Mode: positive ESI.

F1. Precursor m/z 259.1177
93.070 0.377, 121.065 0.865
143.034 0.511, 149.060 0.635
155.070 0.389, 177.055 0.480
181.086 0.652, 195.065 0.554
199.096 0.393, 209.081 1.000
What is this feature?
Likely formula C12H18O6 ([M+H]+, ion C12H19O6+). Estimated probability 0.93. It comes off at 5.6 min.
Assigned peaks: 93.070 = C7H9+ (C5H10O6 lost); 121.065 = C8H9O+ (C4H10O5 lost); 143.034 = C6H7O4+ (C6H12O2 lost); 149.060 = C9H9O2+ (C3H10O4 lost); 155.070 = C8H11O3+ (C4H8O3 lost); 177.055 = C10H9O3+ (C2H10O3 lost); 181.086 = C10H13O3+ (C2H6O3 lost); 195.065 = C10H11O4+ (C2H8O2 lost); 199.096 = C10H15O4+ (C2H4O2 lost); 209.081 = C11H13O4+ (CH6O2 lost)

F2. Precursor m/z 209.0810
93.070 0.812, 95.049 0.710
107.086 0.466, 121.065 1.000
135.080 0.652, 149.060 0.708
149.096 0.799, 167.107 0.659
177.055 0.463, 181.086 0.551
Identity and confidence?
Ion formula C11H13O4+; adduct and structure open. Estimated probability 1.00. Co-elutes with F1, which gives this ion as a fragment: possibly formed in the source. It comes off at 5.6 min.
Assigned peaks: 93.070 = C7H9+ (C4H4O4 lost); 95.049 = C6H7O+ (C5H6O3 lost); 107.086 = C8H11+ (C3H2O4 lost); 121.065 = C8H9O+ (C3H4O3 lost); 135.080 = C9H11O+ (C2H2O3 lost); 149.060 = C9H9O2+ (C2H4O2 lost); 177.055 = C10H9O3+ (CH4O lost); 181.086 = C10H13O3+ (CO lost)

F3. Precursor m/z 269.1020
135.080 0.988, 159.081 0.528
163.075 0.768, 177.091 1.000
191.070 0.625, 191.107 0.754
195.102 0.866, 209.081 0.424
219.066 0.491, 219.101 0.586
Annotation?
Ion formula C13H17O6+; adduct and structure open. Estimated probability 0.99. It comes off at 5.6 min.
Assigned peaks: 135.080 = C9H11O+ (C4H6O5 lost); 159.081 = C11H11O+ (C2H6O5 lost); 163.075 = C10H11O2+ (C3H6O4 lost); 177.091 = C11H13O2+ (C2H4O4 lost); 191.070 = C11H11O3+ (C2H6O3 lost); 191.107 = C12H15O2+ (CH2O4 lost); 195.102 = C11H15O3+ (C2H2O3 lost); 209.081 = C11H13O4+ (C2H4O2 lost); 219.066 = C12H11O4+ (CH6O2 lost)

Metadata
Source given for the study: environmental samples
Instrument: Q Exactive
Sample: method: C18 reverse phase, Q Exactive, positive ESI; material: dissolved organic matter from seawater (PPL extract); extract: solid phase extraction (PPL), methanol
Project: Lab ETNP 2017 and 2018
Repository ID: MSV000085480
